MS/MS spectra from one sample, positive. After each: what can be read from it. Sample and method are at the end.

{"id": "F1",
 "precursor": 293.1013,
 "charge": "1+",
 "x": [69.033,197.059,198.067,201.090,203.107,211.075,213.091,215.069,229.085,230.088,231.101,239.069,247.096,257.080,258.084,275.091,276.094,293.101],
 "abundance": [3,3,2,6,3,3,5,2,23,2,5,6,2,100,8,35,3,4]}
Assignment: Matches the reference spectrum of Altenuene. Formula C15H16O6, ion [M+H]+, structure COc1cc(O)c2c(c1)C1=CC(O)C(O)CC1(C)OC2=O. Compound class: Organoheterocyclic compounds > Benzopyrans. RT = 10.9 min.
Peaks: 69.033 C4H5O+; 203.107 C13H15O2+ (C2H2O4 lost); 213.091 C14H13O2+ (CH4O4 lost); 229.085 C14H13O3+ (CH2O2 + H2O lost); 231.101 C14H15O3+ (CH2O3 lost); 239.069 C15H11O3+ (3 H2O lost); 247.096 C14H15O4+ (CH2O2 lost); 257.080 C15H13O4+ (2 H2O lost); 275.091 C15H15O5+ (H2O lost); 293.101 C15H17O6+ precursor

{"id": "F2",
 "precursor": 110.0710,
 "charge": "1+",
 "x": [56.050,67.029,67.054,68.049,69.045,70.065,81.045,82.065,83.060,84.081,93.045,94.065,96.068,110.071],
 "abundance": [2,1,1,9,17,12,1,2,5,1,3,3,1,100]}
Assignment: Ion formula C5H8N3+; adduct and structure open. RT = 10.9 min.
Peaks: 56.050 C3H6N+ (C2H2N2 lost); 68.049 C4H6N+ (CH2N2 lost); 69.045 C3H5N2+ (C2H3N lost); 70.065 C4H8N+ (CN2 lost); 81.045 C4H5N2+ (CH3N lost); 83.060 C4H7N2+ (HCN lost); 93.045 C5H5N2+ (NH3 lost); 110.071 C5H8N3+ precursor

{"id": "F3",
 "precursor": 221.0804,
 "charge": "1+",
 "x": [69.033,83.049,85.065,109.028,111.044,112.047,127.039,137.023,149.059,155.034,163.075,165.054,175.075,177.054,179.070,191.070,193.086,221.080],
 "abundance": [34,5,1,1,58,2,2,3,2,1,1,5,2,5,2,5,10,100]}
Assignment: Ion formula C12H13O4+; adduct and structure open. Possibly formed in the source. RT = 10.9 min.
Peaks: 69.033 C4H5O+; 83.049 C5H7O+; 111.044 C6H7O2+; 137.023 C7H5O3+ (C5H8O lost); 165.054 C9H9O3+ (C3H4O lost); 177.054 C10H9O3+ (C2H4O lost); 191.070 C11H11O3+ (CH2O lost); 193.086 C11H13O3+ (CO lost); 221.080 C12H13O4+ precursor

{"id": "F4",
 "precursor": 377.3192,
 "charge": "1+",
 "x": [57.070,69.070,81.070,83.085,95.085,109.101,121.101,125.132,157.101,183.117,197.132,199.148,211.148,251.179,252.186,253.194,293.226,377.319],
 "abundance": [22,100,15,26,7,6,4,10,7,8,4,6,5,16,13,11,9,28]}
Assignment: Ion formula C28H41+; adduct and structure open. Likely class: Steroids and steroid derivatives. RT = 10.9 min.
Peaks: 57.070 C4H9+; 69.070 C5H9+; 81.070 C6H9+; 83.085 C6H11+; 95.085 C7H11+; 109.101 C8H13+; 121.101 C9H13+; 125.132 C9H17+; 157.101 C12H13+; 183.117 C14H15+; 199.148 C15H19+; 211.148 C16H19+; 251.179 C19H23+; 252.186 C19H24+•; 253.194 C19H25+; 293.226 C22H29+ (C6H12 lost); 377.319 C28H41+ precursor

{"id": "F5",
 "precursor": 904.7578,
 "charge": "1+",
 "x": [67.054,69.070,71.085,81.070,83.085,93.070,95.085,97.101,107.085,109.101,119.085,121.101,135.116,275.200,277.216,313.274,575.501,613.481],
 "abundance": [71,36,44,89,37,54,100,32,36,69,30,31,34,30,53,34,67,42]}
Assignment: Best ion formula, uncertain: C55H102NO8+. RT = 11.0 min.
Peaks: 67.054 C5H7+; 69.070 C5H9+; 71.085 C5H11+; 81.070 C6H9+; 83.085 C6H11+; 93.070 C7H9+; 95.085 C7H11+; 97.101 C7H13+; 107.085 C8H11+; 109.101 C8H13+; 119.085 C9H11+; 121.101 C9H13+; 135.116 C10H15+; 275.200 C18H27O2+; 277.216 C18H29O2+; 313.274 C19H37O3+; 575.501 C37H67O4+

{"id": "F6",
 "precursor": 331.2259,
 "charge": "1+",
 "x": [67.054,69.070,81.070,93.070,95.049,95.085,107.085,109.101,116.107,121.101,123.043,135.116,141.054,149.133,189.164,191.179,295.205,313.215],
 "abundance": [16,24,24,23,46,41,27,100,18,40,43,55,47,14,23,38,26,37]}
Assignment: Ion formula C21H31O3+; adduct and structure open. Likely class: Prenol lipids. RT = 11.0 min.
Peaks: 67.054 C5H7+; 69.070 C5H9+; 81.070 C6H9+; 93.070 C7H9+; 95.049 C6H7O+; 95.085 C7H11+; 107.085 C8H11+; 109.101 C8H13+; 121.101 C9H13+; 123.043 C7H7O2+; 135.116 C10H15+; 141.054 C7H9O3+; 149.133 C11H17+; 189.164 C14H21+; 191.179 C14H23+; 295.205 C21H27O+ (2 H2O lost); 313.215 C21H29O2+ (H2O lost)

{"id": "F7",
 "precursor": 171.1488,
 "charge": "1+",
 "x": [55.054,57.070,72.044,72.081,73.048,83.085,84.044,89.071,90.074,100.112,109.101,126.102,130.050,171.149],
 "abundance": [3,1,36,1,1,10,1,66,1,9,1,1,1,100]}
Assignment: C9H19N2O+; most likely C9H18N2O as [M+H]+. No structure assigned. RT = 11.0 min.
Peaks: 72.044 C3H6NO+ (C6H13N lost); 83.085 C6H11+ (C3H8N2O lost); 89.071 C3H9N2O+ (C6H10 lost); 100.112 C6H14N+ (C3H5NO lost); 171.149 C9H19N2O+ precursor
Possible structures for C9H18N2O [M+H]+ (probability): 0.28 3-Cyclohexyl-1,1-dimethylurea, CN(C)C(=O)NC1CCCCC1; 0.72 other

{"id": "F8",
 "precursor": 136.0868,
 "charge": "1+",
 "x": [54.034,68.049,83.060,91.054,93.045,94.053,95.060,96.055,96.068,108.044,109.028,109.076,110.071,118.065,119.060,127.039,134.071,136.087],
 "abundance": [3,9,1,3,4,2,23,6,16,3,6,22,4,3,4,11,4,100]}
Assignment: Ion formula C7H10N3+; adduct and structure open. RT = 11.0 min.
Peaks: 54.034 C3H4N+ (C4H6N2 lost); 68.049 C4H6N+ (C3H4N2 lost); 83.060 C4H7N2+ (C3H3N lost); 93.045 C5H5N2+ (C2H5N lost); 95.060 C5H7N2+ (C2H3N lost); 96.055 C4H6N3+ (C3H4 lost); 109.076 C6H9N2+ (HCN lost); 110.071 C5H8N3+ (C2H2 lost); 119.060 C7H7N2+ (NH3 lost); 136.087 C7H10N3+ precursor

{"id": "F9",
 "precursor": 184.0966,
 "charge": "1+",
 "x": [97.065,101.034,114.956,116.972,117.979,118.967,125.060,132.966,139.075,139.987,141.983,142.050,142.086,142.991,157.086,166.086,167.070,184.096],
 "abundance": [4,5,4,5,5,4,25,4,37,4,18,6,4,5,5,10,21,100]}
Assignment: Ion formula C9H14NO3+; adduct and structure open. RT = 11.0 min.
Peaks: 97.065 C6H9O+ (C3H5NO2 lost); 125.060 C7H9O2+ (C2H5NO lost); 139.075 C8H11O2+ (CH3NO lost); 142.050 C6H8NO3+ (C3H6 lost); 142.086 C7H12NO2+ (C2H2O lost); 157.086 C8H13O3+ (HCN lost); 166.086 C9H12NO2+ (H2O lost); 167.070 C9H11O3+ (NH3 lost); 184.096 C9H14NO3+ precursor
Possible structures for C9H13NO3 [M+H]+ (probability): 0.10 3-Aipta, CC(=O)C1=C(O)C(C(C)C)NC1=O; 0.90 other

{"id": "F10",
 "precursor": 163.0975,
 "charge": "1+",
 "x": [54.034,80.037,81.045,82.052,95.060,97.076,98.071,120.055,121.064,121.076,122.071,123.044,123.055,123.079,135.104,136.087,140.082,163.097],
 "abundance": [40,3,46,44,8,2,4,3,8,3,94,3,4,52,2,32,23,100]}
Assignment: Ion formula C8H11N4+; adduct and structure open. RT = 11.0 min.
Peaks: 54.034 C3H4N+; 81.045 C4H5N2+ (C4H6N2 lost); 95.060 C5H7N2+ (C3H4N2 lost); 98.071 C4H8N3+ (C4H3N lost); 122.071 C6H8N3+ (C2H3N lost); 123.079 C6H9N3+•; 136.087 C7H10N3+ (HCN lost); 163.097 C8H11N4+ precursor

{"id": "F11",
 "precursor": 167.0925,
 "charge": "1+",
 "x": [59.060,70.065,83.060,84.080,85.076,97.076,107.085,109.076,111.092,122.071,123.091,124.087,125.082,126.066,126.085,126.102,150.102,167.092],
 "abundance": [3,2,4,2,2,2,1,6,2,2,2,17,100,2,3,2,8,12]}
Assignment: C7H11N4O+; most likely C7H10N4O as [M+H]+. No structure assigned. Likely class: Organonitrogen compounds. RT = 11.0 min.
Peaks: 109.076 C6H9N2+ (CH2N2O lost); 124.087 C6H10N3+ (HNCO lost); 125.082 C5H9N4+ (C2H2O lost); 167.092 C7H11N4O+ precursor
Possible structures for C7H10N4O [M+H]+ (probability): 0.06 CC(=O)Nc1nc(C)nc(C)n1 (in silico); 0.05 CC(=O)Nc1nnc(C)c(C)n1 (in silico); 0.04 N-[6-(methylamino)pyrimidin-4-yl]acetamide, CNc1cc(NC(C)=O)ncn1; 0.85 other

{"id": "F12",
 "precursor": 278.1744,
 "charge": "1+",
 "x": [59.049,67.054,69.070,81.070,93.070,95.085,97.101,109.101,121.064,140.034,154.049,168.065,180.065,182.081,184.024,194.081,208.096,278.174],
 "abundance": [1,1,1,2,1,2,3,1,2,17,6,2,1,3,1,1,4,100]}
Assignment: C16H24NO3+; most likely C16H23NO3 as [M+H]+. No structure assigned. RT = 11.0 min.
Peaks: 67.054 C5H7+; 69.070 C5H9+; 81.070 C6H9+; 93.070 C7H9+; 95.085 C7H11+; 97.101 C7H13+; 109.101 C8H13+; 121.064 C8H9O+; 140.034 C6H6NO3+; 154.049 C7H8NO3+; 168.065 C8H10NO3+; 180.065 C9H10NO3+ (C7H14 lost); 182.081 C9H12NO3+ (C7H12 lost); 194.081 C10H12NO3+ (C6H12 lost); 208.096 C11H14NO3+ (C5H10 lost); 278.174 C16H24NO3+ precursor
Possible structures for C16H23NO3 [M+H]+ (probability): 0.33 Cordypyridone B, C=CC1(C)CC(C)CC(C)C1c1c(O)ccn(O)c1=O; 0.16 CC1CC(C)C2c3c(ccn(O)c3=O)OC(C)C2(C)C1; 0.12 C=CCC1CC(C)CC(C)C1c1c(O)ccn(O)c1=O; 0.10 Hypocrellutin A, CC1CC(C)C2c3c(ccn(O)c3=O)OC(C)(C1)C2C; 0.29 other

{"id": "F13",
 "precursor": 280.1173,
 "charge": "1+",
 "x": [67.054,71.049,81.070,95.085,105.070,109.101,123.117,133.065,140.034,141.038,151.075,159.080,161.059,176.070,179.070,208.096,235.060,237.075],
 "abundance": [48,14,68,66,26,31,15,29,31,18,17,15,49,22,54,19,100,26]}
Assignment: Best ion formula, uncertain: C14H18NO5+. RT = 11.0 min.
Peaks: 67.054 C5H7+; 71.049 C4H7O+; 81.070 C6H9+; 95.085 C7H11+; 105.070 C8H9+; 109.101 C8H13+; 123.117 C9H15+; 133.065 C9H9O+; 140.034 C6H6NO3+; 151.075 C9H11O2+; 159.080 C11H11O+; 161.059 C10H9O2+; 176.070 C10H10NO2+; 179.070 C10H11O3+; 208.096 C11H14NO3+ (C3H4O2 lost); 235.060 C12H11O5+ (C2H7N lost); 237.075 C12H13O5+ (C2H5N lost)

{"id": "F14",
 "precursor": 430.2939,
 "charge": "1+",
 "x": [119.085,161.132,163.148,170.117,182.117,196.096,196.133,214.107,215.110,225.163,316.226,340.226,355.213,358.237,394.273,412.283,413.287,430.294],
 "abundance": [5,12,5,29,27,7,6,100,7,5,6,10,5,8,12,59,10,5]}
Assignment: [M+H]+ of C26H39NO4; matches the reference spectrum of CCC(C)c1c(O)c(C(=O)C2C3C(C)CC(C)CC3C=CC2C2(C)OC2C)c(O)n1C. RT = 11.0 min.
Peaks: 119.085 C9H11+; 161.132 C12H17+; 163.148 C12H19+; 170.117 C9H16NO2+ (piece *c1c(O)c(C(C)CC)n(C)c1O); 182.117 C10H16NO2+; 196.096 C10H14NO3+ (piece *C(=O)c1c(O)c(C(C)CC)n(C)c1O); 196.133 C11H18NO2+; 214.107 C10H16NO4+; 225.163 C17H21+; 316.226 C20H30NO2+; 340.226 C22H30NO2+ (C4H10O2 lost); 358.237 C22H32NO3+ (piece *C1C=CC2CC(C)CC(C)C2C1C(=O)c1c(O)c(C(C)CC)n(C)c1O); 394.273 C26H36NO2+ (2 H2O lost); 412.283 C26H38NO3+ (H2O lost); 430.294 C26H40NO4+ precursor

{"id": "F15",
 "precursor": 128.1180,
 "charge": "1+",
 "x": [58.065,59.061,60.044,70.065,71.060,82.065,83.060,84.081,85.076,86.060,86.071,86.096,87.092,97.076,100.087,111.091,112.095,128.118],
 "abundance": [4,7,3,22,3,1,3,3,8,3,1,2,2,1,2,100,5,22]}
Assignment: Ion formula C6H14N3+; adduct and structure open. RT = 11.0 min.
Peaks: 58.065 C3H8N+ (C3H6N2 lost); 59.061 C2H7N2+ (C4H7N lost); 70.065 C4H8N+ (C2H6N2 lost); 85.076 C4H9N2+ (C2H5N lost); 111.091 C6H11N2+ (NH3 lost); 128.118 C6H14N3+ precursor
Possible structures for C6H13N3 [M+H]+ (probability): 0.10 2-(2-methyl-4,5-dihydroimidazol-1-yl)ethanamine, CC1=NCCN1CCN; 0.90 other

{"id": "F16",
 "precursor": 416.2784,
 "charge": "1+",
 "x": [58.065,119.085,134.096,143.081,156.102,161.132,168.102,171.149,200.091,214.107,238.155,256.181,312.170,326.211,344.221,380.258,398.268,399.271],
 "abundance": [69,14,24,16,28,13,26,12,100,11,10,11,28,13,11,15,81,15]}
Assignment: C25H38NO4+; most likely C25H37NO4 as [M+H]+. No structure assigned. RT = 11.0 min.
Peaks: 58.065 C3H8N+; 119.085 C9H11+; 134.096 C9H12N+; 156.102 C8H14NO2+; 161.132 C12H17+; 168.102 C9H14NO2+; 200.091 C9H14NO4+; 214.107 C10H16NO4+; 238.155 C14H22O3+•; 256.181 C18H24O+•; 326.211 C21H28NO2+ (C4H10O2 lost); 344.221 C21H30NO3+ (C4H8O lost); 380.258 C25H34NO2+ (2 H2O lost); 398.268 C25H36NO3+ (H2O lost)
Possible structures for C25H37NO4 [M+H]+ (probability): 0.27 CC1CC(C)C2C(C=CC(C3(C)OC3C)C2C(=O)C2=C(O)C(C(C)C)N(C)C2=O)C1; 0.73 other

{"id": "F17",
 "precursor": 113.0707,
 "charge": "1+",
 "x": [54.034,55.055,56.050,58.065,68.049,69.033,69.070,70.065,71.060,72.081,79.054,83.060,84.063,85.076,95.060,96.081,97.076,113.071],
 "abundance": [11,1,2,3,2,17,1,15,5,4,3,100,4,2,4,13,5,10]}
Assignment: Ion formula C5H9N2O+; adduct and structure open. RT = 11.1 min.
Peaks: 54.034 C3H4N+ (C2H5NO lost); 69.033 C4H5O+ (CH4N2 lost); 70.065 C4H8N+ (HNCO lost); 71.060 C3H7N2+ (C2H2O lost); 83.060 C4H7N2+ (CH2O lost); 95.060 C5H7N2+ (H2O lost); 113.071 C5H9N2O+ precursor

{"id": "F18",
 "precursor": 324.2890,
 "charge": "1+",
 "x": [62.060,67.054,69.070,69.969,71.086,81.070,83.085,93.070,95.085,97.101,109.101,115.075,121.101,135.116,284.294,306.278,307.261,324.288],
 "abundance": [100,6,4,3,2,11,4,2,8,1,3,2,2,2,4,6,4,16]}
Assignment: [M+H]+ of NAE 18:2, C20H37NO2. RT = 11.1 min.
Peaks: 62.060 C2H8NO+; 67.054 C5H7+; 69.070 C5H9+; 81.070 C6H9+; 83.085 C6H11+; 95.085 C7H11+; 306.278 C20H36NO+ (H2O lost); 324.288 C20H38NO2+ precursor

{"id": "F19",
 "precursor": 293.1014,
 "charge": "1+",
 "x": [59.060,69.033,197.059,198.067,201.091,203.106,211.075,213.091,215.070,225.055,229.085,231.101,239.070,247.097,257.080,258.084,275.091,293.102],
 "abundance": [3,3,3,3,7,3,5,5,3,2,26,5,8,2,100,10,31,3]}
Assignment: Neutral formula C15H16O6 ([M+H]+); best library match Altenuene, SMILES CC12CC(O)C(O)C=C1c1cc(OC)cc(O)c1C(=O)O2. RT = 11.1 min.
Peaks: 69.033 C4H5O+; 197.059 C13H9O2+ (C2H8O4 lost); 201.091 C13H13O2+ (C2H4O4 lost); 203.106 C13H15O2+ (C2H2O4 lost); 211.075 C14H11O2+ (CH6O4 lost); 213.091 C14H13O2+ (CH4O4 lost); 215.070 C13H11O3+ (C2H6O3 lost); 225.055 C14H9O3+ (CH8O3 lost); 229.085 C14H13O3+ (CH2O2 + H2O lost); 231.101 C14H15O3+ (CH2O3 lost); 239.070 C15H11O3+ (3 H2O lost); 257.080 C15H13O4+ (2 H2O lost); 275.091 C15H15O5+ (H2O lost); 293.102 C15H17O6+ precursor

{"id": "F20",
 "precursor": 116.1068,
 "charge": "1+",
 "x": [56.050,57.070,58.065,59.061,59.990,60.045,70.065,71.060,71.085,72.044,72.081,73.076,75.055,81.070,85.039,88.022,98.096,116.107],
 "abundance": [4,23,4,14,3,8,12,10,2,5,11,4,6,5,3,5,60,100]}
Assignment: Ion formula C6H14NO+; adduct and structure open. RT = 11.1 min.
Peaks: 56.050 C3H6N+ (C3H8O lost); 57.070 C4H9+ (C2H5NO lost); 58.065 C3H8N+ (C3H6O lost); 60.045 C2H6NO+ (C4H8 lost); 70.065 C4H8N+ (C2H6O lost); 72.044 C3H6NO+ (C3H8 lost); 72.081 C4H10N+ (C2H4O lost); 81.070 C6H9+ (H2O + NH3 lost); 98.096 C6H12N+ (H2O lost); 116.107 C6H14NO+ precursor

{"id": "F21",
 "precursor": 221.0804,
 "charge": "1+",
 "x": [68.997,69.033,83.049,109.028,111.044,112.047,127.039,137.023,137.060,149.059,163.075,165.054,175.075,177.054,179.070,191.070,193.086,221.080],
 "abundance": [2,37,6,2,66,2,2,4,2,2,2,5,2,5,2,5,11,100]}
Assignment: Ion formula C12H13O4+; adduct and structure open. Possibly formed in the source. RT = 11.1 min.
Peaks: 69.033 C4H5O+; 83.049 C5H7O+; 111.044 C6H7O2+; 137.023 C7H5O3+ (C5H8O lost); 165.054 C9H9O3+ (C3H4O lost); 177.054 C10H9O3+ (C2H4O lost); 191.070 C11H11O3+ (CH2O lost); 193.086 C11H13O3+ (CO lost); 221.080 C12H13O4+ precursor

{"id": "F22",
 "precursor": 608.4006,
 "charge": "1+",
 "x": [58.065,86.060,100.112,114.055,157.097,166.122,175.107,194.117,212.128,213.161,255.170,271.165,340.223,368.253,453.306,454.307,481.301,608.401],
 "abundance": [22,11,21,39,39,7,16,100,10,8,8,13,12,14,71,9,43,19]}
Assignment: C31H54N5O7+; most likely C31H53N5O7 as [M+H]+. No structure assigned. Likely class: Peptidomimetics. RT = 11.1 min.
Peaks: 58.065 C3H8N+; 86.060 C4H8NO+; 100.112 C6H14N+; 114.055 C5H8NO2+; 157.097 C7H13N2O2+; 166.122 C10H16NO+; 175.107 C7H15N2O3+; 194.117 C11H16NO2+; 212.128 C11H18NO3+; 255.170 C13H23N2O3+; 271.165 C13H23N2O4+; 340.223 C17H30N3O4+; 368.253 C19H34N3O4+; 453.306 C23H41N4O5+; 481.301 C24H41N4O6+; 608.401 C31H54N5O7+ precursor
Possible structures for C31H53N5O7 [M+H]+ (probability): 0.07 CCC(C)C1NC(=O)C2CCCN2C(=O)C(C(C)CC)OC(=O)CCNC(=O)C(C)N(C)C(=O)C(C(C)CC)N(C)C1=O; 0.06 CCC(C)C1N=C(O)C2CCCN2C(=O)C(CC(C)C)OC(=O)CCN=C(O)C(C)N(C)C(=O)C(C(C)CC)N(C)C1=O; 0.87 other

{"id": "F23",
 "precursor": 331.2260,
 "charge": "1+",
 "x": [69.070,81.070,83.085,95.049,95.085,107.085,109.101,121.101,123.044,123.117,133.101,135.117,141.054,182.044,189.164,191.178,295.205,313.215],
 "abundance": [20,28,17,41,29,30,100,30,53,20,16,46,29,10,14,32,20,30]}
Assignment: Ion formula C21H31O3+; adduct and structure open. RT = 11.1 min.
Peaks: 69.070 C5H9+; 81.070 C6H9+; 83.085 C6H11+; 95.049 C6H7O+; 95.085 C7H11+; 107.085 C8H11+; 109.101 C8H13+; 121.101 C9H13+; 123.044 C7H7O2+; 123.117 C9H15+; 133.101 C10H13+; 135.117 C10H15+; 141.054 C7H9O3+; 189.164 C14H21+; 191.178 C14H23+; 295.205 C21H27O+ (2 H2O lost); 313.215 C21H29O2+ (H2O lost)

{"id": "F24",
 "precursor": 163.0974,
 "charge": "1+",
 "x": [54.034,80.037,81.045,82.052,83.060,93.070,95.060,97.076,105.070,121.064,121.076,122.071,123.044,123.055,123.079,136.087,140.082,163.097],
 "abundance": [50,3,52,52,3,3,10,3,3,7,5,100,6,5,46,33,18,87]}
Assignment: Ion formula C8H11N4+; adduct and structure open. RT = 11.1 min.
Peaks: 54.034 C3H4N+; 81.045 C4H5N2+ (C4H6N2 lost); 95.060 C5H7N2+ (C3H4N2 lost); 121.076 C7H9N2+ (CH2N2 lost); 122.071 C6H8N3+ (C2H3N lost); 123.079 C6H9N3+•; 136.087 C7H10N3+ (HCN lost); 163.097 C8H11N4+ precursor

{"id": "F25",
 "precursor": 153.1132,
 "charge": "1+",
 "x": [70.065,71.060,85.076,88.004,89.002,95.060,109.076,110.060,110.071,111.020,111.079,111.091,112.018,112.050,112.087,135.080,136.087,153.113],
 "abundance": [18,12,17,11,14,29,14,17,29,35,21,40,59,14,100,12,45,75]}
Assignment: Ion formula C7H13N4+; adduct and structure open. RT = 11.2 min.
Peaks: 70.065 C4H8N+ (C3H5N3 lost); 71.060 C3H7N2+ (C4H6N2 lost); 85.076 C4H9N2+ (C3H4N2 lost); 95.060 C5H7N2+ (C2H6N2 lost); 109.076 C6H9N2+ (CH4N2 lost); 110.071 C5H8N3+ (C2H5N lost); 111.091 C6H11N2+ (CH2N2 lost); 112.087 C5H10N3+ (C2H3N lost); 136.087 C7H10N3+ (NH3 lost); 153.113 C7H13N4+ precursor

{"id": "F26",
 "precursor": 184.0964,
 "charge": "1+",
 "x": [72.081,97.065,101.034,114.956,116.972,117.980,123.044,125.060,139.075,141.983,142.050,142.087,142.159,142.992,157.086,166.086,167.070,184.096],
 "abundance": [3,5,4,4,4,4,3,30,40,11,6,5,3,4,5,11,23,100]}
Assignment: Ion formula C9H14NO3+; adduct and structure open. RT = 11.2 min.
Peaks: 72.081 C4H10N+; 97.065 C6H9O+ (C3H5NO2 lost); 123.044 C7H7O2+ (C2H7NO lost); 125.060 C7H9O2+ (C2H5NO lost); 139.075 C8H11O2+ (CH3NO lost); 142.050 C6H8NO3+ (C3H6 lost); 142.087 C7H12NO2+ (C2H2O lost); 157.086 C8H13O3+ (HCN lost); 166.086 C9H12NO2+ (H2O lost); 167.070 C9H11O3+ (NH3 lost); 184.096 C9H14NO3+ precursor
Possible structures for C9H13NO3 [M+H]+ (probability): 0.10 3-Aipta, CC(=O)C1=C(O)C(C(C)C)NC1=O; 0.90 other

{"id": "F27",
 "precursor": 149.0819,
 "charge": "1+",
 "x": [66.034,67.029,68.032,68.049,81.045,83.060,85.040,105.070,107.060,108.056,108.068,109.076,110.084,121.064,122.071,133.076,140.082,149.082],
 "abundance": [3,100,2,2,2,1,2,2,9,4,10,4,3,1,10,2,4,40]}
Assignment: Ion formula C7H9N4+; adduct and structure open. RT = 11.2 min.
Peaks: 67.029 C3H3N2+ (C4H6N2 lost); 107.060 C6H7N2+ (CH2N2 lost); 108.068 C6H8N2+•; 109.076 C6H9N2+ (CN2 lost); 122.071 C6H8N3+ (HCN lost); 149.082 C7H9N4+ precursor

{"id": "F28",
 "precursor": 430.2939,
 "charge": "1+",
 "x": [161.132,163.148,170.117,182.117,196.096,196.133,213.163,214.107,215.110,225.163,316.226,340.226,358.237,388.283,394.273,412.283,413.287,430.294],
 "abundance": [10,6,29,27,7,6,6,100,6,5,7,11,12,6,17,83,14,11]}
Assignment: Level 2: C26H39NO4 | [M+H]+ | CCC(C)c1c(O)c(C(=O)C2C3C(C)CC(C)CC3C=CC2C2(C)OC2C)c(O)n1C. RT = 11.2 min.
Peaks: 161.132 C12H17+; 163.148 C12H19+; 170.117 C9H16NO2+ (piece *c1c(O)c(C(C)CC)n(C)c1O); 182.117 C10H16NO2+; 196.096 C10H14NO3+ (piece *C(=O)c1c(O)c(C(C)CC)n(C)c1O); 196.133 C11H18NO2+; 213.163 C16H21+; 214.107 C10H16NO4+; 225.163 C17H21+; 316.226 C20H30NO2+; 340.226 C22H30NO2+ (C4H10O2 lost); 358.237 C22H32NO3+ (piece *C1C=CC2CC(C)CC(C)C2C1C(=O)c1c(O)c(C(C)CC)n(C)c1O); 388.283 C24H38NO3+ (C2H2O lost); 394.273 C26H36NO2+ (2 H2O lost); 412.283 C26H38NO3+ (H2O lost); 430.294 C26H40NO4+ precursor

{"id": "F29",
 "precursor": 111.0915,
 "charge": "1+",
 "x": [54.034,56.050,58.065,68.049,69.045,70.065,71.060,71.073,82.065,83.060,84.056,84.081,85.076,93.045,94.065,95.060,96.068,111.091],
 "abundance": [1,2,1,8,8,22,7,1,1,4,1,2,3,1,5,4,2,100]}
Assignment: Ion formula C6H11N2+; adduct and structure open. RT = 11.2 min.
Peaks: 54.034 C3H4N+ (C3H7N lost); 56.050 C3H6N+ (C3H5N lost); 58.065 C3H8N+ (C3H3N lost); 68.049 C4H6N+ (C2H5N lost); 69.045 C3H5N2+ (C3H6 lost); 70.065 C4H8N+ (C2H3N lost); 71.060 C3H7N2+ (C3H4 lost); 82.065 C5H8N+ (CH3N lost); 83.060 C4H7N2+ (C2H4 lost); 84.081 C5H10N+ (HCN lost); 85.076 C4H9N2+ (C2H2 lost); 94.065 C6H8N+ (NH3 lost); 95.060 C5H7N2+ (CH4 lost); 111.091 C6H11N2+ precursor

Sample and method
Organism or sample type: Alternaria
MS platform: Q Exactive
Sample: material: fungal culture extract; extract: ethyl acetate; method: C18 reverse phase, positive ESI, Q Exactive; time: 3 weeks
Title: Chemical and Genetic Fungal Diversity
